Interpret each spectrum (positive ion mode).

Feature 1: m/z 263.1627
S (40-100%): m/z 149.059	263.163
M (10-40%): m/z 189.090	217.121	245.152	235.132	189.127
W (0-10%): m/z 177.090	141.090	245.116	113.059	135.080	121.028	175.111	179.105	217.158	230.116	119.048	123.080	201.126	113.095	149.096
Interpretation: Ion C16H23O3+, likely [M+H]+ of C16H22O3; structure open. Confidence 0.88. RT = 7.4 min.
Assigned peaks: 113.059: C6H9O2+; 121.028: C7H5O2+; 135.080: C9H11O+; 141.090: C8H13O2+; 149.059: C9H9O2+; 177.090: C11H13O2+ (C5H10O lost); 189.090: C12H13O2+ (C4H10O lost); 189.127: C13H17O+ (C3H6O2 lost); 217.121: C14H17O2+ (C2H6O lost); 235.132: C14H19O3+ (C2H4 lost); 245.152: C16H21O2+ (H2O lost); 263.163: C16H23O3+ precursor

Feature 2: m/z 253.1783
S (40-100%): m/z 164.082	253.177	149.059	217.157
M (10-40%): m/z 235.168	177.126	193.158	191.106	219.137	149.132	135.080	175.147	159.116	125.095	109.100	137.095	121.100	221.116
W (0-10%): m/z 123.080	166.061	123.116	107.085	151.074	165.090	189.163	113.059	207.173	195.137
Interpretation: Ion C15H25O3+, likely [M+H]+ of C15H24O3; structure open. Confidence 0.96. RT = 7.4 min.
Assigned peaks: 107.085: C8H11+; 109.100: C8H13+; 113.059: C6H9O2+; 121.100: C9H13+; 123.080: C8H11O+; 123.116: C9H15+; 125.095: C8H13O+; 135.080: C9H11O+; 137.095: C9H13O+; 149.132: C11H17+; 151.074: C9H11O2+; 159.116: C12H15+ (C3H10O3 lost); 164.082: C10H12O2+•; 165.090: C10H13O2+ (C5H12O lost); 175.147: C13H19+ (C2H6O3 lost); 177.126: C12H17O+ (C3H8O2 lost); 189.163: C14H21+ (CH2O2 + H2O lost); 191.106: C12H15O2+ (C3H10O lost); 193.158: C13H21O+ (C2H4O2 lost); 195.137: C12H19O2+ (C3H6O lost); 207.173: C14H23O+ (CH2O2 lost); 217.157: C15H21O+ (2 H2O lost); 219.137: C14H19O2+ (CH6O lost); 235.168: C15H23O2+ (H2O lost); 253.177: C15H25O3+ precursor

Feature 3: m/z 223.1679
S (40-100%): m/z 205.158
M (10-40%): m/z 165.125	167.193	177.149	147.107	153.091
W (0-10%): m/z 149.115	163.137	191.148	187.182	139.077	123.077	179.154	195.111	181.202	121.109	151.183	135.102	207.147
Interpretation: Composition C14H23O2+; not identified further. Confidence 0.94. RT = 7.8 min.
Structure candidates for C14H22O2 [M+H]+, most likely first: 1-[2-(1-hydroxycyclohexyl)ethynyl]cyclohexan-1-ol, OC1(C#CC2(O)CCCCC2)CCCCC1 0.24; CCCCC1=C2CCC(C)(C)OC2CC1=O 0.11; CC(C)(C)C1CCC2(CC1)OC1CC1C2=O 0.03; none of these 0.62
Assigned peaks: 153.091: C9H13O2+ (C5H10 lost); 205.158: C14H21O+ (H2O lost)

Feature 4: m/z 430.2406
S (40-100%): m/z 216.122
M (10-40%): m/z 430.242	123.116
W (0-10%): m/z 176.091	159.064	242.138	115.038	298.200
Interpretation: Composition C21H36NO8+; not identified further. Class: Carboxylic acids and derivatives. Confidence 0.99. RT = 8.6 min.
Assigned peaks: 123.116: C9H15+; 159.064: C7H11O4+; 176.091: C7H14NO4+; 216.122: C10H18NO4+; 242.138: C12H20NO4+; 430.242: C21H36NO8+ precursor

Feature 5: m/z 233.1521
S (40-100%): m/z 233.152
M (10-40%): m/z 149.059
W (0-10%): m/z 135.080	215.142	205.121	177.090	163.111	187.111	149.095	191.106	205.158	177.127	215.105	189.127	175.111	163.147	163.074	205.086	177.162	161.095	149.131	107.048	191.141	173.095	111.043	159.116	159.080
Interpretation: Composition C15H21O2+; not identified further. Confidence 1.00. RT = 8.6 min.
Assigned peaks: 107.048: C7H7O+; 111.043: C6H7O2+; 135.080: C9H11O+ (C6H10O lost); 149.059: C9H9O2+ (C6H12 lost); 149.095: C10H13O+ (C5H8O lost); 149.131: C11H17+ (C4H4O2 lost); 159.080: C11H11O+ (C4H10O lost); 159.116: C12H15+ (C3H6O2 lost); 161.095: C11H13O+ (C4H8O lost); 163.074: C10H11O2+ (C5H10 lost); 163.111: C11H15O+ (C4H6O lost); 163.147: C12H19+ (C3H2O2 lost); 173.095: C12H13O+ (C3H8O lost); 175.111: C12H15O+ (C3H6O lost); 177.090: C11H13O2+ (C4H8 lost); 177.127: C12H17O+ (C3H4O lost); 177.162: C13H21+ (C2O2 lost); 187.111: C13H15O+ (C2H6O lost); 189.127: C13H17O+ (C2H4O lost); 191.106: C12H15O2+ (C3H6 lost); 191.141: C13H19O+ (C2H2O lost); 205.121: C13H17O2+ (C2H4 lost); 205.158: C14H21O+ (CO lost); 215.142: C15H19O+ (H2O lost); 233.152: C15H21O2+ precursor

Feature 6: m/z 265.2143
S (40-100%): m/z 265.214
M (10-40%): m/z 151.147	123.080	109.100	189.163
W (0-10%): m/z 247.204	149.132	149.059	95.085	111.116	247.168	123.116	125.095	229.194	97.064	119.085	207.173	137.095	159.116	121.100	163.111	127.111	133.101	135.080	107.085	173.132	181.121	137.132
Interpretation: Composition C17H29O2+; not identified further. Confidence 1.00. RT = 8.7 min.
Assigned peaks: 95.085: C7H11+; 97.064: C6H9O+; 107.085: C8H11+; 109.100: C8H13+; 111.116: C8H15+; 119.085: C9H11+; 121.100: C9H13+; 123.080: C8H11O+; 123.116: C9H15+; 125.095: C8H13O+; 127.111: C8H15O+; 133.101: C10H13+; 135.080: C9H11O+; 137.095: C9H13O+; 137.132: C10H17+; 149.132: C11H17+; 151.147: C11H19+; 163.111: C11H15O+; 181.121: C11H17O2+ (C6H12 lost); 189.163: C14H21+ (C3H8O2 lost); 207.173: C14H23O+ (C3H6O lost); 229.194: C17H25+ (2 H2O lost); 247.204: C17H27O+ (H2O lost); 265.214: C17H29O2+ precursor

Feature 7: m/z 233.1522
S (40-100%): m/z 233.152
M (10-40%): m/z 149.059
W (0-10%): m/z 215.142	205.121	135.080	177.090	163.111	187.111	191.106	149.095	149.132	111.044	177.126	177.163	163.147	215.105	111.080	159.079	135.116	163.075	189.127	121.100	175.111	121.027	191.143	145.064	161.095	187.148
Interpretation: Composition C15H21O2+; not identified further. Confidence 1.00. RT = 9.8 min.
Assigned peaks: 111.044: C6H7O2+; 111.080: C7H11O+; 121.027: C7H5O2+; 121.100: C9H13+; 135.080: C9H11O+ (C6H10O lost); 135.116: C10H15+ (C5H6O2 lost); 145.064: C10H9O+ (C5H12O lost); 149.059: C9H9O2+ (C6H12 lost); 149.095: C10H13O+ (C5H8O lost); 149.132: C11H17+ (C4H4O2 lost); 159.079: C11H11O+ (C4H10O lost); 161.095: C11H13O+ (C4H8O lost); 163.075: C10H11O2+ (C5H10 lost); 163.111: C11H15O+ (C4H6O lost); 163.147: C12H19+ (C3H2O2 lost); 175.111: C12H15O+ (C3H6O lost); 177.090: C11H13O2+ (C4H8 lost); 177.126: C12H17O+ (C3H4O lost); 177.163: C13H21+ (C2O2 lost); 187.111: C13H15O+ (C2H6O lost); 187.148: C14H19+ (CH2O2 lost); 189.127: C13H17O+ (C2H4O lost); 191.106: C12H15O2+ (C3H6 lost); 191.143: C13H19O+ (C2H2O lost); 205.121: C13H17O2+ (C2H4 lost); 215.142: C15H19O+ (H2O lost); 233.152: C15H21O2+ precursor

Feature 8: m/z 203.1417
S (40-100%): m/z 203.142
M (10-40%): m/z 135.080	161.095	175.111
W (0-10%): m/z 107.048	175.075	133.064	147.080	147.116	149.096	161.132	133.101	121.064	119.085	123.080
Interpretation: Composition C14H19O+; not identified further. Confidence 0.99. RT = 9.9 min.
Assigned peaks: 107.048: C7H7O+ (C7H12 lost); 133.064: C9H9O+ (C5H10 lost); 133.101: C10H13+ (C4H6O lost); 135.080: C9H11O+ (C5H8 lost); 147.080: C10H11O+ (C4H8 lost); 147.116: C11H15+ (C3H4O lost); 149.096: C10H13O+ (C4H6 lost); 161.095: C11H13O+ (C3H6 lost); 161.132: C12H17+ (C2H2O lost); 175.111: C12H15O+ (C2H4 lost); 203.142: C14H19O+ precursor

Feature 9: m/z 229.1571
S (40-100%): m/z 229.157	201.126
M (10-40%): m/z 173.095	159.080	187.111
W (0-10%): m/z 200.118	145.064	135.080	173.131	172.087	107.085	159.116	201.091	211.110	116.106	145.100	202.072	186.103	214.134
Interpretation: Composition C16H21O+; not identified further. Confidence 0.99. RT = 10.2 min.
Assigned peaks: 135.080: C9H11O+ (C7H10 lost); 145.064: C10H9O+ (C6H12 lost); 159.080: C11H11O+ (C5H10 lost); 173.095: C12H13O+ (C4H8 lost); 173.131: C13H17+ (C3H4O lost); 187.111: C13H15O+ (C3H6 lost); 200.118: C14H16O+•; 201.126: C14H17O+ (C2H4 lost); 229.157: C16H21O+ precursor

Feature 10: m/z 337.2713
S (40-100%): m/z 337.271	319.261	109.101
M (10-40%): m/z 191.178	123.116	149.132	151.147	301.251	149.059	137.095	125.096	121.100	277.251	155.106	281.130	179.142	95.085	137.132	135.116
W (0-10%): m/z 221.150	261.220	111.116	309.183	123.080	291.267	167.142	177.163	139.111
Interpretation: Composition C21H37O3+; not identified further. Confidence 0.99. RT = 10.3 min.
Assigned peaks: 95.085: C7H11+; 109.101: C8H13+; 111.116: C8H15+; 121.100: C9H13+; 123.080: C8H11O+; 123.116: C9H15+; 125.096: C8H13O+; 135.116: C10H15+; 137.095: C9H13O+; 137.132: C10H17+; 139.111: C9H15O+; 149.059: C9H9O2+; 149.132: C11H17+; 151.147: C11H19+; 155.106: C9H15O2+; 167.142: C11H19O+; 177.163: C13H21+; 179.142: C12H19O+; 191.178: C14H23+; 261.220: C18H29O+ (C3H8O2 lost); 277.251: C19H33O+ (C2H4O2 lost); 291.267: C20H35O+ (CH2O2 lost); 301.251: C21H33O+ (2 H2O lost); 319.261: C21H35O2+ (H2O lost); 337.271: C21H37O3+ precursor

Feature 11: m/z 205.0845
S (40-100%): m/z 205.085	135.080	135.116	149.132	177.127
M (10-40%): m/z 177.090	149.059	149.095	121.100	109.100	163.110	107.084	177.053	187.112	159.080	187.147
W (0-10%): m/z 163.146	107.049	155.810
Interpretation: Composition C12H13O3+; not identified further. Confidence 0.94. RT = 11.1 min.
Assigned peaks: 107.049: C7H7O+ (C5H6O2 lost); 107.084: C8H11+ (C4H2O3 lost); 121.100: C9H13+ (C3O3 lost); 135.080: C9H11O+ (C3H2O2 lost); 149.059: C9H9O2+ (C3H4O lost); 149.095: C10H13O+ (C2O2 lost); 159.080: C11H11O+ (CH2O2 lost); 177.053: C10H9O3+ (C2H4 lost); 177.090: C11H13O2+ (CO lost); 205.085: C12H13O3+ precursor

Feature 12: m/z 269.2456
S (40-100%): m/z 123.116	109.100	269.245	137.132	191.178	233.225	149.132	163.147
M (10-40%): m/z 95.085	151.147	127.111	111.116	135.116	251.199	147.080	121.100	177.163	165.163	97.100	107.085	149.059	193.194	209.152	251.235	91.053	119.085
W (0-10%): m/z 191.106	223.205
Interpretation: Composition C17H33O2+; not identified further. Confidence 1.00. RT = 11.2 min.
Assigned peaks: 91.053: C7H7+; 95.085: C7H11+; 97.100: C7H13+; 107.085: C8H11+; 109.100: C8H13+; 111.116: C8H15+; 119.085: C9H11+; 121.100: C9H13+; 123.116: C9H15+; 127.111: C8H15O+; 135.116: C10H15+; 137.132: C10H17+; 151.147: C11H19+; 165.163: C12H21+; 191.178: C14H23+ (C3H10O2 lost); 193.194: C14H25+ (C3H8O2 lost); 223.205: C15H27O+ (C2H6O lost); 233.225: C17H29+ (2 H2O lost); 251.235: C17H31O+ (H2O lost); 269.245: C17H33O2+ precursor

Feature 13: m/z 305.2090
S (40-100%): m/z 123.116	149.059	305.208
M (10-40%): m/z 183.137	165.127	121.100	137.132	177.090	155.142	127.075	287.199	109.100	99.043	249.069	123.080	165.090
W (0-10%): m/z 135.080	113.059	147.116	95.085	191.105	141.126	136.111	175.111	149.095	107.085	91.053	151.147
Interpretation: Composition C19H29O3+; not identified further. Confidence 0.98. RT = 11.4 min.
Assigned peaks: 91.053: C7H7+; 95.085: C7H11+; 99.043: C5H7O2+; 107.085: C8H11+; 109.100: C8H13+; 113.059: C6H9O2+; 121.100: C9H13+; 123.080: C8H11O+; 123.116: C9H15+; 127.075: C7H11O2+; 135.080: C9H11O+; 137.132: C10H17+; 141.126: C9H17O+; 147.116: C11H15+; 149.059: C9H9O2+; 149.095: C10H13O+; 151.147: C11H19+; 155.142: C10H19O+; 165.090: C10H13O2+; 165.127: C11H17O+; 175.111: C12H15O+; 177.090: C11H13O2+; 183.137: C11H19O2+; 191.105: C12H15O2+; 287.199: C19H27O2+ (H2O lost); 305.208: C19H29O3+ precursor

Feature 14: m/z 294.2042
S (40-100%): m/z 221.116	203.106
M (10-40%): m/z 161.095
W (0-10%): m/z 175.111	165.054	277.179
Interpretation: Ion C17H28NO3+, likely [M+NH4]+ of C17H24O3; structure open. Class: Benzene and substituted derivatives. Confidence 0.81. RT = 11.5 min.
Assigned peaks: 161.095: C11H13O+; 221.116: C13H17O3+ (C4H11N lost)

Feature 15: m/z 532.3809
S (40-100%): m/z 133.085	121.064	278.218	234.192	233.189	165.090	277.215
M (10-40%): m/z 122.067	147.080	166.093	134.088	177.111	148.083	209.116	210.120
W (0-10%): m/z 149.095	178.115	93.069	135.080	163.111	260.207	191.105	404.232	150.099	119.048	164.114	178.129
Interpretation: Ion C28H54NO8+, likely [M+NH4]+ of C28H50O8; structure open. Class: Benzene and substituted derivatives. Confidence 0.98. RT = 11.6 min.
Structure candidates for C28H50O8 [M+NH4]+, most likely first: CC(C)(C)CC(C)(C)c1ccc(OCCOCCOCCOCCOCCOCCOCCO)cc1 0.53; CCCCCC(C)(C)c1ccc(OCCOCCOCCOCCOCCOCCOCCO)cc1 0.03; none of these 0.44
Assigned peaks: 93.069: C7H9+; 121.064: C8H9O+; 135.080: C9H11O+; 147.080: C10H11O+; 149.095: C10H13O+; 165.090: C10H13O2+; 209.116: C12H17O3+; 233.189: C16H25O+; 277.215: C18H29O2+

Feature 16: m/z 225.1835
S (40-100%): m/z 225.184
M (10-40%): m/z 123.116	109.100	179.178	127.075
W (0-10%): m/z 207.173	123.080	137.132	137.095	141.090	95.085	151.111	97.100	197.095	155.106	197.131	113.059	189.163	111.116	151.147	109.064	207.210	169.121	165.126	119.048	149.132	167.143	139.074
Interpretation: Composition C14H25O2+; not identified further. Confidence 1.00. RT = 11.9 min.
Assigned peaks: 95.085: C7H11+; 97.100: C7H13+; 109.064: C7H9O+; 109.100: C8H13+; 111.116: C8H15+; 113.059: C6H9O2+; 123.080: C8H11O+; 123.116: C9H15+; 127.075: C7H11O2+ (C7H14 lost); 137.095: C9H13O+ (C5H12O lost); 137.132: C10H17+ (C4H8O2 lost); 139.074: C8H11O2+ (C6H14 lost); 141.090: C8H13O2+ (C6H12 lost); 149.132: C11H17+ (C3H8O2 lost); 151.111: C10H15O+ (C4H10O lost); 151.147: C11H19+ (C3H6O2 lost); 155.106: C9H15O2+ (C5H10 lost); 165.126: C11H17O+ (C3H8O lost); 167.143: C11H19O+ (C3H6O lost); 169.121: C10H17O2+ (C4H8 lost); 179.178: C13H23+ (CH2O2 lost); 189.163: C14H21+ (2 H2O lost); 207.173: C14H23O+ (H2O lost); 225.184: C14H25O2+ precursor

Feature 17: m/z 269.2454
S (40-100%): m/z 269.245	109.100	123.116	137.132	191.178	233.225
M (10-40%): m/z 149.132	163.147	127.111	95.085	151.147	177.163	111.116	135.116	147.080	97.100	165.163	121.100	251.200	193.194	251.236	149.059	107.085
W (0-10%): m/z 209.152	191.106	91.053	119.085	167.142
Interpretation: Composition C17H33O2+; not identified further. Confidence 1.00. RT = 12.2 min.
Assigned peaks: 91.053: C7H7+; 95.085: C7H11+; 97.100: C7H13+; 107.085: C8H11+; 109.100: C8H13+; 111.116: C8H15+; 119.085: C9H11+; 121.100: C9H13+; 123.116: C9H15+; 127.111: C8H15O+; 135.116: C10H15+; 137.132: C10H17+; 151.147: C11H19+; 165.163: C12H21+; 167.142: C11H19O+; 191.178: C14H23+ (C3H10O2 lost); 193.194: C14H25+ (C3H8O2 lost); 233.225: C17H29+ (2 H2O lost); 251.236: C17H31O+ (H2O lost); 269.245: C17H33O2+ precursor

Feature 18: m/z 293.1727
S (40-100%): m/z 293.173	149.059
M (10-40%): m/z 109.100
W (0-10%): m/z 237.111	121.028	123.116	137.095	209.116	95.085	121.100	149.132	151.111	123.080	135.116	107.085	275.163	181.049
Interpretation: Composition C17H25O4+; not identified further. Confidence 1.00. RT = 12.3 min.
Assigned peaks: 109.100: C8H13+; 121.028: C7H5O2+; 123.116: C9H15+; 137.095: C9H13O+; 149.059: C9H9O2+; 237.111: C13H17O4+ (C4H8 lost); 293.173: C17H25O4+ precursor

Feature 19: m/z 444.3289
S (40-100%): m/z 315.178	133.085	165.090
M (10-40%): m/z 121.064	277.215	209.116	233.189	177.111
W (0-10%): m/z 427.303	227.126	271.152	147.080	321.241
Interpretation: Composition C24H46NO6+; not identified further. Confidence 1.00. RT = 12.5 min.
Assigned peaks: 121.064: C8H9O+; 147.080: C10H11O+; 165.090: C10H13O2+; 209.116: C12H17O3+; 227.126: C12H19O4+; 233.189: C16H25O+; 271.152: C14H23O5+; 315.178: C16H27O6+; 427.303: C24H43O6+ (NH3 lost)

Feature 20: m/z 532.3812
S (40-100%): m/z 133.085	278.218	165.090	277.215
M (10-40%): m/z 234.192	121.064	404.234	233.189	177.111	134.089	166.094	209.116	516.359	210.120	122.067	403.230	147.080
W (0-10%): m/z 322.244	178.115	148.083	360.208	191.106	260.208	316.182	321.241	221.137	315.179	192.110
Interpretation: Ion C28H54NO8+, likely [M+NH4]+ of C28H50O8; structure open. Class: Benzene and substituted derivatives. Confidence 0.99. RT = 13.0 min.
Structure candidates for C28H50O8 [M+NH4]+, most likely first: CC(C)(C)CC(C)(C)c1ccc(OCCOCCOCCOCCOCCOCCOCCO)cc1 0.54; CCCCCC(C)(C)c1ccc(OCCOCCOCCOCCOCCOCCOCCO)cc1 0.03; none of these 0.43
Assigned peaks: 121.064: C8H9O+; 147.080: C10H11O+; 165.090: C10H13O2+; 191.106: C12H15O2+; 209.116: C12H17O3+; 233.189: C16H25O+; 277.215: C18H29O2+; 403.230: C20H35O8+

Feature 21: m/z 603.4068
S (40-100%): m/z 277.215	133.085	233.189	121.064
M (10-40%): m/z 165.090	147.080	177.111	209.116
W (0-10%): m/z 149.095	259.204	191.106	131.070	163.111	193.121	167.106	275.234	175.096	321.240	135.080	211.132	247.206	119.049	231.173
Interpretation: Level 3: related to the [M+H]+ ion of Nonoxynol-9, CCCCCCCCCc1ccc(OCCOCCOCCOCCOCCOCCOCCOCCOCCO)cc1, with -CH2 (-14.0157 Da). Formula C32H58O10, [M+H]+. Reads as one CH2 fewer (demethylated form or lower homolog). The scaffold is a hypothesis. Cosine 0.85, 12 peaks. RT = 13.3 min.
Assigned peaks: 121.064: C8H9O+; 133.085: C6H13O3+; 147.080: C10H11O+; 165.090: C10H13O2+; 177.111: C8H17O4+; 209.116: C12H17O3+; 211.132: C12H19O3+; 233.189: C16H25O+; 277.215: C18H29O2+; 321.240: C20H33O3+

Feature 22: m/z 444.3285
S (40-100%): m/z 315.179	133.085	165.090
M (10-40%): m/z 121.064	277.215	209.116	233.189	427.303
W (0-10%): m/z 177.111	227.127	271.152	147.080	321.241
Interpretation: Composition C24H46NO6+; not identified further. Class: Benzene and substituted derivatives. Confidence 1.00. RT = 13.5 min.
Assigned peaks: 121.064: C8H9O+; 147.080: C10H11O+; 165.090: C10H13O2+; 209.116: C12H17O3+; 227.127: C12H19O4+; 233.189: C16H25O+; 271.152: C14H23O5+; 315.179: C16H27O6+; 427.303: C24H43O6+ (NH3 lost)

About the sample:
Sample origin: Homo sapiens
MS platform: LTQ Orbitrap Velos
Preparation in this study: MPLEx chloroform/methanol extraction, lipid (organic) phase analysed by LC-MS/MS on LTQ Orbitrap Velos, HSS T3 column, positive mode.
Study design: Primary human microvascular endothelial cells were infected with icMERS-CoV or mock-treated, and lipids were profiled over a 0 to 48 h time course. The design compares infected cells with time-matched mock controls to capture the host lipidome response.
Treatment: mock infection
Material: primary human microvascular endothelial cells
Time: 24 h
Method: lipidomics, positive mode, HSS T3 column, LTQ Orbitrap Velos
Extract: MPLEx chloroform phase (lipids)
Study: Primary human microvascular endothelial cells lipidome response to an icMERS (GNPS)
Keywords: omics, lipidomics, MERS-CoV
